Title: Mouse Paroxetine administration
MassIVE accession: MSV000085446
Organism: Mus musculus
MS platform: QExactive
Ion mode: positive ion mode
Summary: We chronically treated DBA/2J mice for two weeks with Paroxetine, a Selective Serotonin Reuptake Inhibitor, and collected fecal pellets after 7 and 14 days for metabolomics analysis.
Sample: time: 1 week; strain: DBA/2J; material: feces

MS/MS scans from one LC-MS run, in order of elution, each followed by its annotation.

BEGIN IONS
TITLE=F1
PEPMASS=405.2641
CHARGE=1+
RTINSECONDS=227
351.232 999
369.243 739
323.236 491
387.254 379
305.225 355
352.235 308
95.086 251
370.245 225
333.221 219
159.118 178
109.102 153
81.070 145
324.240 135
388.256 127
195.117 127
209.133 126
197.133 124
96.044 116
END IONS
C24H37O5+; most likely C24H36O5 as [M+H]+. No structure assigned. Likely class: Steroids and steroid derivatives.
Candidates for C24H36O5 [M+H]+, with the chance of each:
7beta-hydroxy-3,12-dioxo-5beta-cholan-24-oate, CC(CCC(=O)O)C1CCC2C3C(O)CC4CC(=O)CCC4(C)C3CC(=O)C12C: 0.10
something else: 0.90
Peak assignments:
81.070 C6H9+
95.086 C7H11+
109.102 C8H13+
159.118 C12H15+
195.117 C15H15+
197.133 C15H17+
209.133 C16H17+ loss of C8H20O5
305.225 C23H29+ loss of CH8O5
323.236 C23H31O+ loss of CH6O4
333.221 C24H29O+ loss of H8O4
351.232 C24H31O2+ loss of 3 H2O
369.243 C24H33O3+ loss of 2 H2O
387.254 C24H35O4+ loss of H2O

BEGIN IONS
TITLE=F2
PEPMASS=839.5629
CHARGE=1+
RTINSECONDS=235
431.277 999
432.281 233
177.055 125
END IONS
Composition C48H80NaO10+; not identified further. Another ion of the same compound would help confirm this.
Peak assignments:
177.055 C10H9O3+

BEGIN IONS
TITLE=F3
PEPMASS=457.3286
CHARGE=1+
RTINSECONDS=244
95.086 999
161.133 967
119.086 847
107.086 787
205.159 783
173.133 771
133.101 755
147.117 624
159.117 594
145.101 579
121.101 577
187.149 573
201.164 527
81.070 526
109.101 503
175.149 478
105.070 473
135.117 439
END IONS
Composition C29H45O4+; not identified further.
Peak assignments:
81.070 C6H9+
95.086 C7H11+
105.070 C8H9+
107.086 C8H11+
109.101 C8H13+
119.086 C9H11+
121.101 C9H13+
133.101 C10H13+
135.117 C10H15+
145.101 C11H13+
147.117 C11H15+
159.117 C12H15+
161.133 C12H17+
173.133 C13H17+
175.149 C13H19+
187.149 C14H19+
201.164 C15H21+
205.159 C14H21O+

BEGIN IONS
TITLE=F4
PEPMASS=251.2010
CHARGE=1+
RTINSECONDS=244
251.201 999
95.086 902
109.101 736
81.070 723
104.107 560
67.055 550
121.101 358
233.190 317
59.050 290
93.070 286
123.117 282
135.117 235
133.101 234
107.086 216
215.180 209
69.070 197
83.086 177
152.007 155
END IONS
Composition C16H27O2+; not identified further.
Peak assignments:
59.050 C3H7O+ loss of C13H20O
67.055 C5H7+ loss of C11H20O2
69.070 C5H9+ loss of C11H18O2
81.070 C6H9+ loss of C10H18O2
83.086 C6H11+ loss of C10H16O2
93.070 C7H9+ loss of C9H18O2
95.086 C7H11+ loss of C9H16O2
107.086 C8H11+ loss of C8H16O2
109.101 C8H13+ loss of C8H14O2
121.101 C9H13+ loss of C7H14O2
123.117 C9H15+ loss of C7H12O2
133.101 C10H13+ loss of C6H14O2
135.117 C10H15+ loss of C6H12O2
215.180 C16H23+ loss of 2 H2O
233.190 C16H25O+ loss of H2O
251.201 C16H27O2+ (precursor)

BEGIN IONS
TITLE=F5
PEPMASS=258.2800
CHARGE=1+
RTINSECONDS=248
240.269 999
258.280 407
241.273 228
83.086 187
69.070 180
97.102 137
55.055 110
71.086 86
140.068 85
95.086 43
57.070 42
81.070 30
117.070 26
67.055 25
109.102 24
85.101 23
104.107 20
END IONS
C16H36NO+; most likely C16H35NO as [M+H]+. No structure assigned.
Candidates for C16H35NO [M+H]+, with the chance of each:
1-aminohexadecan-2-ol, CCCCCCCCCCCCCCC(O)CN: 0.22
CCCCCCCCCCCCC(O)CCCN (in silico): 0.03
something else: 0.75
Peak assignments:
55.055 C4H7+
57.070 C4H9+
69.070 C5H9+ loss of C11H27NO
71.086 C5H11+ loss of C11H25NO
83.086 C6H11+ loss of C10H25NO
95.086 C7H11+ loss of C9H25NO
97.102 C7H13+ loss of C9H23NO
240.269 C16H34N+ loss of H2O
258.280 C16H36NO+ (precursor)

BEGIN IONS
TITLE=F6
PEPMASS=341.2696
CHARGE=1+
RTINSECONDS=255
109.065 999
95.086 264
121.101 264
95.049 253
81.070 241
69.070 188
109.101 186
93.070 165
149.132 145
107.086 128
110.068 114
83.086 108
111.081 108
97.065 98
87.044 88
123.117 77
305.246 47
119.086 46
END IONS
Composition C20H37O4+; not identified further.
Peak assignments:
69.070 C5H9+
81.070 C6H9+
83.086 C6H11+
87.044 C4H7O2+
93.070 C7H9+
95.049 C6H7O+
95.086 C7H11+
97.065 C6H9O+
107.086 C8H11+
109.065 C7H9O+
109.101 C8H13+
111.081 C7H11O+
119.086 C9H11+
121.101 C9H13+
123.117 C9H15+
149.132 C11H17+ loss of C9H20O4
305.246 C20H33O2+ loss of 2 H2O

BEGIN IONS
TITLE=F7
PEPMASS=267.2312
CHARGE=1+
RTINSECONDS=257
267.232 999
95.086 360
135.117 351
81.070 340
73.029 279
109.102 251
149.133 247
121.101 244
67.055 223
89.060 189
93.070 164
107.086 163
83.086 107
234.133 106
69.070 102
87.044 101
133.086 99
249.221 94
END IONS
Composition C17H31O2+; not identified further.
Peak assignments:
67.055 C5H7+
69.070 C5H9+ loss of C12H22O2
73.029 C3H5O2+ loss of C14H26
81.070 C6H9+ loss of C11H22O2
83.086 C6H11+ loss of C11H20O2
87.044 C4H7O2+ loss of C13H24
93.070 C7H9+ loss of C10H22O2
95.086 C7H11+ loss of C10H20O2
107.086 C8H11+ loss of C9H20O2
109.102 C8H13+ loss of C9H18O2
121.101 C9H13+ loss of C8H18O2
135.117 C10H15+ loss of C7H16O2
149.133 C11H17+ loss of C6H14O2
249.221 C17H29O+ loss of H2O
267.232 C17H31O2+ (precursor)

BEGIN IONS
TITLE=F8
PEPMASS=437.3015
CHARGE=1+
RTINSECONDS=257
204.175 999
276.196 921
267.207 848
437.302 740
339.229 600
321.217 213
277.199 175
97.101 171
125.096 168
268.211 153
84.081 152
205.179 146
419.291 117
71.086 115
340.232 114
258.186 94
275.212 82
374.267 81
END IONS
Tentative composition C24H41N2O5+.
Peak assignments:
71.086 C5H11+
84.081 C5H10N+
97.101 C7H13+
125.096 C8H13O+
204.175 C14H22N+
258.186 C17H24NO+ loss of C7H17NO4
267.207 C15H27N2O2+ loss of C9H14O3
275.212 C17H27N2O+ loss of C7H14O4
276.196 C17H26NO2+ loss of C7H15NO3
321.217 C18H29N2O3+ loss of C6H12O2
339.229 C18H31N2O4+ loss of C6H10O
374.267 C23H36NO3+ loss of CH5NO2
419.291 C24H39N2O4+ loss of H2O
437.302 C24H41N2O5+ (precursor)

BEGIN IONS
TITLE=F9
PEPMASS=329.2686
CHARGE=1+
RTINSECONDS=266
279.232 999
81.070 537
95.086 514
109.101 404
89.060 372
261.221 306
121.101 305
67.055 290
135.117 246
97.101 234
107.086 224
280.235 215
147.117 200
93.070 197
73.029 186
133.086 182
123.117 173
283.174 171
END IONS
C19H37O4+; most likely C19H36O4 as [M+H]+. No structure assigned.
Peak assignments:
67.055 C5H7+
73.029 C3H5O2+
81.070 C6H9+
93.070 C7H9+
95.086 C7H11+
97.101 C7H13+
107.086 C8H11+
109.101 C8H13+
121.101 C9H13+
123.117 C9H15+
135.117 C10H15+ loss of C9H22O4
147.117 C11H15+ loss of C8H22O4
261.221 C18H29O+ loss of CH8O3
279.232 C18H31O2+ loss of CH6O2

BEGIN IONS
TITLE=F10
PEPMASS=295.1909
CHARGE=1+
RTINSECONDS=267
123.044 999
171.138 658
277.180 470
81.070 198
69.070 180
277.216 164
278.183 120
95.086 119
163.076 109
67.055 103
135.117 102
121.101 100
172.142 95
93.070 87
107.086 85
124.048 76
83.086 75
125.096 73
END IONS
Composition C17H27O4+; not identified further.
Peak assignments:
67.055 C5H7+
69.070 C5H9+
81.070 C6H9+
83.086 C6H11+
93.070 C7H9+
95.086 C7H11+
107.086 C8H11+ loss of C9H16O4
121.101 C9H13+ loss of C8H14O4
123.044 C7H7O2+ loss of C10H20O2
125.096 C8H13O+ loss of C9H14O3
135.117 C10H15+ loss of C7H12O4
163.076 C10H11O2+ loss of C7H16O2
171.138 C10H19O2+ loss of C7H8O2
277.180 C17H25O3+ loss of H2O

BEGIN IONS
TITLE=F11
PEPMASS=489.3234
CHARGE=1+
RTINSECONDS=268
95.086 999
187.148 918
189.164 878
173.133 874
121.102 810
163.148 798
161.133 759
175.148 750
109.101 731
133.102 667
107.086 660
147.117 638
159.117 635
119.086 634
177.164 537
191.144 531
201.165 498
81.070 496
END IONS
Composition C29H45O6+; not identified further.
Peak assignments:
81.070 C6H9+
95.086 C7H11+
107.086 C8H11+
109.101 C8H13+
119.086 C9H11+
121.102 C9H13+
133.102 C10H13+
147.117 C11H15+
159.117 C12H15+
161.133 C12H17+
163.148 C12H19+
173.133 C13H17+
175.148 C13H19+
177.164 C13H21+
187.148 C14H19+
189.164 C14H21+
191.144 C13H19O+
201.165 C15H21+

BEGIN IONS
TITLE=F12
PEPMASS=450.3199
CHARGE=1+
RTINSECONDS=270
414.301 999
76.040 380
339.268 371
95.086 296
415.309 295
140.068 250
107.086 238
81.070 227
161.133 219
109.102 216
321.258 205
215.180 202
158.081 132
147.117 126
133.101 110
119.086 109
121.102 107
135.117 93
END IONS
Level 3: C26H43NO5 | [M+H]+ | Glycoursodeoxycholic acid or isomer | CC(CCC(=O)NCC(=O)O)C1CCC2C3C(O)CC4CC(O)CCC4(C)C3CCC12C Alternative with the same formula: glycodeoxycholic acid (CC(CCC(=O)NCC(=O)O)C1CCC2C3CCC4CC(O)CCC4(C)C3CC(O)C12C).
Peak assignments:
76.040 C2H6NO2+
81.070 C6H9+
95.086 C7H11+
107.086 C8H11+
109.102 C8H13+
119.086 C9H11+
121.102 C9H13+
133.101 C10H13+
135.117 C10H15+
147.117 C11H15+
158.081 C7H12NO3+
161.133 C12H17+
215.180 C16H23+
321.258 C24H33+ loss of C2H11NO5
339.268 C24H35O+ loss of C2H9NO4
414.301 C26H40NO3+ loss of 2 H2O

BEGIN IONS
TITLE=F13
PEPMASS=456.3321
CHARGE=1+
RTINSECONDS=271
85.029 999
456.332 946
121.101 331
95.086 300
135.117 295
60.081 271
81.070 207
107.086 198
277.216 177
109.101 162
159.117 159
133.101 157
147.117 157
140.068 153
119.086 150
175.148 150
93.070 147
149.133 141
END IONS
Lipid: CAR 18:2;O2 (C25H45NO6, [M+H]+).
Peak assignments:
60.081 C3H10N+
81.070 C6H9+
85.029 C4H5O2+
93.070 C7H9+
95.086 C7H11+
107.086 C8H11+
109.101 C8H13+
119.086 C9H11+
121.101 C9H13+
133.101 C10H13+
135.117 C10H15+
147.117 C11H15+
149.133 C11H17+
159.117 C12H15+
175.148 C13H19+
277.216 C18H29O2+ loss of C7H17NO4
456.332 C25H46NO6+ (precursor)

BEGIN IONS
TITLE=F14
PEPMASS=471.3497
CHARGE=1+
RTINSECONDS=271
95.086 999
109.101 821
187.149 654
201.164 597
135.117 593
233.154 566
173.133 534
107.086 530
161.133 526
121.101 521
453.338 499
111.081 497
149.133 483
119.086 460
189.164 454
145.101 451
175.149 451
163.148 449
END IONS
C30H47O4+; most likely C30H46O4 as [M+H]+. No structure assigned. Likely class: Prenol lipids.
Peak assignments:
95.086 C7H11+
107.086 C8H11+
109.101 C8H13+
111.081 C7H11O+
119.086 C9H11+
121.101 C9H13+
135.117 C10H15+
145.101 C11H13+
149.133 C11H17+
161.133 C12H17+
163.148 C12H19+
173.133 C13H17+
175.149 C13H19+
187.149 C14H19+
189.164 C14H21+
201.164 C15H21+
233.154 C15H21O2+
453.338 C30H45O3+ loss of H2O

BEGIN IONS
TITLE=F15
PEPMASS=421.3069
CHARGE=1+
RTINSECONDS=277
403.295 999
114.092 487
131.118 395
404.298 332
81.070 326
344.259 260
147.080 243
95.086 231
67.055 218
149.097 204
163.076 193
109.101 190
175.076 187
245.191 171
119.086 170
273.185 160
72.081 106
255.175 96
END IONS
C24H41N2O4+; most likely C24H40N2O4 as [M+H]+. No structure assigned.
Peak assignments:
67.055 C5H7+
72.081 C4H10N+
81.070 C6H9+
95.086 C7H11+
109.101 C8H13+
114.092 C6H12NO+
119.086 C9H11+
131.118 C6H15N2O+
147.080 C10H11O+
149.097 C10H13O+
163.076 C10H11O2+
175.076 C11H11O2+
245.191 C17H25O+ loss of C7H16N2O3
273.185 C18H25O2+ loss of C6H16N2O2
344.259 C22H34NO2+ loss of C2H7NO2
403.295 C24H39N2O3+ loss of H2O

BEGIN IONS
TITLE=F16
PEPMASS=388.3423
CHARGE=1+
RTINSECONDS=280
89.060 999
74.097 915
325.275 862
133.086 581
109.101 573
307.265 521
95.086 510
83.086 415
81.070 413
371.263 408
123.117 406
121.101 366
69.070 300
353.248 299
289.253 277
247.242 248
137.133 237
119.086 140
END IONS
Composition C22H46NO4+; not identified further.
Peak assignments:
69.070 C5H9+
81.070 C6H9+
83.086 C6H11+
95.086 C7H11+
109.101 C8H13+
119.086 C9H11+
121.101 C9H13+
123.117 C9H15+
137.133 C10H17+
289.253 C20H33O+ loss of C2H13NO3
307.265 C20H35O2+ loss of C2H11NO2
325.275 C20H37O3+ loss of C2H9NO

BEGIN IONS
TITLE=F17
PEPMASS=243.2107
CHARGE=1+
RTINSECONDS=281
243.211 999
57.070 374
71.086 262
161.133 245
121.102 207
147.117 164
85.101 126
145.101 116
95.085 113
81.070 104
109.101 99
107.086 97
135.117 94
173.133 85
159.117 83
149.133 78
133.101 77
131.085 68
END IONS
Composition C18H27+; not identified further.
Peak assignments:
57.070 C4H9+ loss of C14H18
71.086 C5H11+ loss of C13H16
81.070 C6H9+ loss of C12H18
85.101 C6H13+ loss of C12H14
95.085 C7H11+ loss of C11H16
107.086 C8H11+ loss of C10H16
109.101 C8H13+ loss of C10H14
121.102 C9H13+ loss of C9H14
131.085 C10H11+ loss of C8H16
133.101 C10H13+ loss of C8H14
135.117 C10H15+ loss of C8H12
145.101 C11H13+ loss of C7H14
147.117 C11H15+ loss of C7H12
149.133 C11H17+ loss of C7H10
159.117 C12H15+ loss of C6H12
161.133 C12H17+ loss of C6H10
173.133 C13H17+ loss of C5H10
243.211 C18H27+ (precursor)

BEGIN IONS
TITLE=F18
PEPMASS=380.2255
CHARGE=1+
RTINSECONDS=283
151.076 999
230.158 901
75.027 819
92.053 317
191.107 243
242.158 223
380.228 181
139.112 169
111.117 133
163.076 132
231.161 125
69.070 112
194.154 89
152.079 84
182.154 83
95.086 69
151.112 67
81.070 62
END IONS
C21H34NO3S+; most likely C21H33NO3S as [M+H]+. No structure assigned. Likely class: Benzopyrans.
Candidates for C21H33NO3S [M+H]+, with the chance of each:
CSCCNC(=O)C(C)CCCC1(C)CCc2cc(O)c(C)c(C)c2O1 (in silico): 0.21
something else: 0.79
Peak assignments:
69.070 C5H9+
75.027 C3H7S+
81.070 C6H9+
92.053 C3H10NS+
95.086 C7H11+
111.117 C8H15+
139.112 C9H15O+
151.076 C9H11O2+
151.112 C10H15O+
163.076 C10H11O2+
182.154 C11H20NO+ loss of C10H14O2S
191.107 C12H15O2+ loss of C9H19NOS
194.154 C12H20NO+ loss of C9H14O2S
230.158 C12H24NOS+ loss of C9H10O2
242.158 C13H24NOS+ loss of C8H10O2
380.228 C21H34NO3S+ (precursor)

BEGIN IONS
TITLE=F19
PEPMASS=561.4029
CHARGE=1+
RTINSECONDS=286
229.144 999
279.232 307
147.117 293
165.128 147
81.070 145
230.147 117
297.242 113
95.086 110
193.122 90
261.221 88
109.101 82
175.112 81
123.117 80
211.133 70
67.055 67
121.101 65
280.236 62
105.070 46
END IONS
Composition C30H57O9+; not identified further.
Peak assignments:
67.055 C5H7+
81.070 C6H9+
95.086 C7H11+
105.070 C8H9+
109.101 C8H13+
121.101 C9H13+
123.117 C9H15+
147.117 C11H15+
165.128 C11H17O+
175.112 C12H15O+
193.122 C12H17O2+
211.133 C12H19O3+
229.144 C12H21O4+
261.221 C18H29O+
279.232 C18H31O2+
297.242 C18H33O3+

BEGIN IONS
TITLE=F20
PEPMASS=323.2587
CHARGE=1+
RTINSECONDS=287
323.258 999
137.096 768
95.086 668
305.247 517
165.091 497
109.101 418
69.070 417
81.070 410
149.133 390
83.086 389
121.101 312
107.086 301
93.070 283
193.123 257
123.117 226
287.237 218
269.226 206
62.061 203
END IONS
Composition C20H35O3+; not identified further.
Peak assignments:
69.070 C5H9+
81.070 C6H9+
83.086 C6H11+
93.070 C7H9+
95.086 C7H11+
107.086 C8H11+
109.101 C8H13+
121.101 C9H13+
123.117 C9H15+
137.096 C9H13O+ loss of C11H22O2
149.133 C11H17+ loss of C9H18O3
165.091 C10H13O2+ loss of C10H22O
193.123 C12H17O2+ loss of C8H18O
269.226 C20H29+ loss of 3 H2O
287.237 C20H31O+ loss of 2 H2O
305.247 C20H33O2+ loss of H2O
323.258 C20H35O3+ (precursor)

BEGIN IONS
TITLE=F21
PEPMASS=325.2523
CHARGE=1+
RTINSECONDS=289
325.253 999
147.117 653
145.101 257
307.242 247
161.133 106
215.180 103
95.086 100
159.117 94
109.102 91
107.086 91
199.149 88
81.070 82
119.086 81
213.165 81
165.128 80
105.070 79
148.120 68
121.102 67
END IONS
Composition C23H33O+; not identified further.
Peak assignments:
81.070 C6H9+
95.086 C7H11+
105.070 C8H9+
107.086 C8H11+
109.102 C8H13+
119.086 C9H11+
121.102 C9H13+
145.101 C11H13+ loss of C12H20O
147.117 C11H15+ loss of C12H18O
159.117 C12H15+ loss of C11H18O
161.133 C12H17+ loss of C11H16O
165.128 C11H17O+ loss of C12H16
199.149 C15H19+ loss of C8H14O
213.165 C16H21+ loss of C7H12O
215.180 C16H23+ loss of C7H10O
307.242 C23H31+ loss of H2O
325.253 C23H33O+ (precursor)

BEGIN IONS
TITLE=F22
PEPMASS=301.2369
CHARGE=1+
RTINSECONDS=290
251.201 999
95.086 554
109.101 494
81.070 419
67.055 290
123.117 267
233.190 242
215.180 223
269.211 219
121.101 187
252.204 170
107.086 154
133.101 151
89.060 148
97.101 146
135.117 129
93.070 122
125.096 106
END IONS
C17H33O4+; most likely C17H32O4 as [M+H]+. No structure assigned. Likely class: Fatty Acyls.
Candidates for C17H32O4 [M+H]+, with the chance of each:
methyl 16-hydroxy-9-oxohexadecanoate, COC(=O)CCCCCCCC(=O)CCCCCCCO: 0.49
methyl 16-hydroxy-8-oxohexadecanoate, COC(=O)CCCCCCC(=O)CCCCCCCCO: 0.05
something else: 0.46
Peak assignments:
67.055 C5H7+
81.070 C6H9+
93.070 C7H9+
95.086 C7H11+
97.101 C7H13+
107.086 C8H11+ loss of C9H22O4
109.101 C8H13+ loss of C9H20O4
121.101 C9H13+ loss of C8H20O4
123.117 C9H15+ loss of C8H18O4
125.096 C8H13O+ loss of C9H20O3
133.101 C10H13+ loss of C7H20O4
135.117 C10H15+ loss of C7H18O4
215.180 C16H23+ loss of CH10O4
233.190 C16H25O+ loss of CH8O3
251.201 C16H27O2+ loss of CH6O2
269.211 C16H29O3+ loss of CH4O

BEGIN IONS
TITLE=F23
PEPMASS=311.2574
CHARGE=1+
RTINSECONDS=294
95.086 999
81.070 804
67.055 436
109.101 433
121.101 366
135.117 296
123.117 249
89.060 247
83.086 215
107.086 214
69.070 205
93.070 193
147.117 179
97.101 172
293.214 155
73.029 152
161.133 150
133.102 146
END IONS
Composition C19H35O3+; not identified further. Likely class: Fatty Acyls.
Peak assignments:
67.055 C5H7+
69.070 C5H9+
73.029 C3H5O2+
81.070 C6H9+
83.086 C6H11+
93.070 C7H9+
95.086 C7H11+
97.101 C7H13+
107.086 C8H11+
109.101 C8H13+
121.101 C9H13+ loss of C10H22O3
123.117 C9H15+ loss of C10H20O3
133.102 C10H13+ loss of C9H22O3
135.117 C10H15+ loss of C9H20O3
147.117 C11H15+ loss of C8H20O3
161.133 C12H17+ loss of C7H18O3

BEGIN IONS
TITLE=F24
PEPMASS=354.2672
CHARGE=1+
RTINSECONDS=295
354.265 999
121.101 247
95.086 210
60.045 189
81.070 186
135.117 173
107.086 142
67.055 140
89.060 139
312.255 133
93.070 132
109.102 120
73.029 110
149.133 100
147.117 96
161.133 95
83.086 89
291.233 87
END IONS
Composition C20H36NO4+; not identified further.
Peak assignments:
60.045 C2H6NO+
67.055 C5H7+
73.029 C3H5O2+
81.070 C6H9+
83.086 C6H11+
93.070 C7H9+
95.086 C7H11+
107.086 C8H11+
109.102 C8H13+
121.101 C9H13+
135.117 C10H15+
147.117 C11H15+
149.133 C11H17+
161.133 C12H17+ loss of C8H19NO4
291.233 C19H31O2+ loss of CH5NO2
312.255 C18H34NO3+ loss of C2H2O
354.265 C20H36NO4+ (precursor)

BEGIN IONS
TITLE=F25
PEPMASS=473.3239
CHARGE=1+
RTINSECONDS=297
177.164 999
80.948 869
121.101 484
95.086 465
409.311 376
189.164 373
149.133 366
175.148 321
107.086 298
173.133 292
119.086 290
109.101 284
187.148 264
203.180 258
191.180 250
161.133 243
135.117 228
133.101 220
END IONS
C29H45O5+; most likely C29H44O5 as [M+H]+. No structure assigned. Likely class: Prenol lipids.
Peak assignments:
95.086 C7H11+
107.086 C8H11+
109.101 C8H13+
119.086 C9H11+
121.101 C9H13+
133.101 C10H13+
135.117 C10H15+
149.133 C11H17+
161.133 C12H17+
173.133 C13H17+
175.148 C13H19+
177.164 C13H21+
187.148 C14H19+
189.164 C14H21+
191.180 C14H23+
203.180 C15H23+
409.311 C28H41O2+ loss of CH2O2 + H2O

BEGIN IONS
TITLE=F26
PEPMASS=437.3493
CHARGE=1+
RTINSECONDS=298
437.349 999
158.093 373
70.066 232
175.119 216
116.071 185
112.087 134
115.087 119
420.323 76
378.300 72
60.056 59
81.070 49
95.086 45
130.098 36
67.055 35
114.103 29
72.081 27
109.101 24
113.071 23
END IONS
C24H45N4O3+; most likely C24H44N4O3 as [M+H]+. No structure assigned.
Peak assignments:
67.055 C5H7+
70.066 C4H8N+
72.081 C4H10N+
81.070 C6H9+
95.086 C7H11+
109.101 C8H13+
112.087 C5H10N3+
113.071 C5H9N2O+
114.103 C5H12N3+
115.087 C5H11N2O+
116.071 C5H10NO2+
130.098 C5H12N3O+
158.093 C6H12N3O2+
175.119 C6H15N4O2+
378.300 C23H40NO3+ loss of CH5N3
420.323 C24H42N3O3+ loss of NH3
437.349 C24H45N4O3+ (precursor)

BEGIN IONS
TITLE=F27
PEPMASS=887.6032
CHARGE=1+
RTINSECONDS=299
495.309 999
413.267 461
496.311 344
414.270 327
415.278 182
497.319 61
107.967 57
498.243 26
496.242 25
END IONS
No annotation.

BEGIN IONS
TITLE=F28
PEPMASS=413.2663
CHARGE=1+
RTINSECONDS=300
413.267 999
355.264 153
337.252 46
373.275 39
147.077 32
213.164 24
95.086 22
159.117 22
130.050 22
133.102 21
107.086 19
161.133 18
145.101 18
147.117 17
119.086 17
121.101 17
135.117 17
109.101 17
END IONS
Composition C24H38NaO4+; not identified further. Likely class: Steroids and steroid derivatives.
Peak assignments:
95.086 C7H11+
107.086 C8H11+
109.101 C8H13+
119.086 C9H11+
121.101 C9H13+
133.102 C10H13+
135.117 C10H15+
145.101 C11H13+
147.117 C11H15+
159.117 C12H15+
161.133 C12H17+
213.164 C16H21+
355.264 C24H35O2+ loss of H3NaO2
373.275 C24H37O3+ loss of HNaO
413.267 C24H38NaO4+ (precursor)

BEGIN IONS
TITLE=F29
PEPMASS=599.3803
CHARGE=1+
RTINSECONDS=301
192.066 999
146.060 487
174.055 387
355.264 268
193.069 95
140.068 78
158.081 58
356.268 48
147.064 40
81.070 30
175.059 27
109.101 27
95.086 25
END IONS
No annotation.

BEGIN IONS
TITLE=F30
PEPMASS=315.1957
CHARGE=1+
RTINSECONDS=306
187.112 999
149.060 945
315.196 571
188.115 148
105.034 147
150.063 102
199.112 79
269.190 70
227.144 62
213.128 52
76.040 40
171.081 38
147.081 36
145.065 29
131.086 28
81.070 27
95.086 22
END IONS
Tentative: 1,4a-dimethyl-9-oxo-7-propan-2-yl-3,4,10,10a-tetrahydro-2H-phenanthrene-1-carboxylic acid (C20H26O3, [M+H]+), CC(C)c1ccc2c(c1)C(=O)CC1C(C)(C(=O)O)CCCC21C, or a close isomer.
Peak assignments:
131.086 C10H11+ loss of C10H16O3
145.065 C10H9O+ loss of C10H18O2
147.081 C10H11O+ loss of C10H16O2
171.081 C12H11O+ loss of C8H16O2
187.112 C13H15O+ loss of C7H12O2
199.112 C14H15O+ loss of C6H12O2
213.128 C15H17O+ loss of C5H10O2
227.144 C16H19O+ loss of C4H8O2
269.190 C19H25O+ loss of CH2O2
315.196 C20H27O3+ (precursor)

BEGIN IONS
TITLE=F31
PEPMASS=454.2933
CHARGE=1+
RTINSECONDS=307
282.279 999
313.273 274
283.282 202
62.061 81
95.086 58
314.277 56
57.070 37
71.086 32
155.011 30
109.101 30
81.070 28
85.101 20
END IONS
Tentative: LPE 16:0 (C21H44NO7P, [M+H]+).
Peak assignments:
57.070 C4H9+
62.061 C2H8NO+
71.086 C5H11+
81.070 C6H9+
85.101 C6H13+
95.086 C7H11+
109.101 C8H13+
155.011 C3H8O5P+
282.279 C18H36NO+ loss of C3H9O6P
313.273 C19H37O3+ loss of C2H8NO4P

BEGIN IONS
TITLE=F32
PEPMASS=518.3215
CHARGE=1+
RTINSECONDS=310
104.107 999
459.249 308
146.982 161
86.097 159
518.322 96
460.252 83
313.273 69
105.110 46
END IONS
[M+Na]+ of LPC 16:0, C24H50NO7P; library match, given at the level the spectrum supports. Class: lysophosphatidylcholine.
Peak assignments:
86.097 C5H12N+
104.107 C5H14NO+
146.982 C2H5NaO4P+
313.273 C19H37O3+
459.249 C21H41NaO7P+ loss of C3H9N
518.322 C24H50NNaO7P+ (precursor)
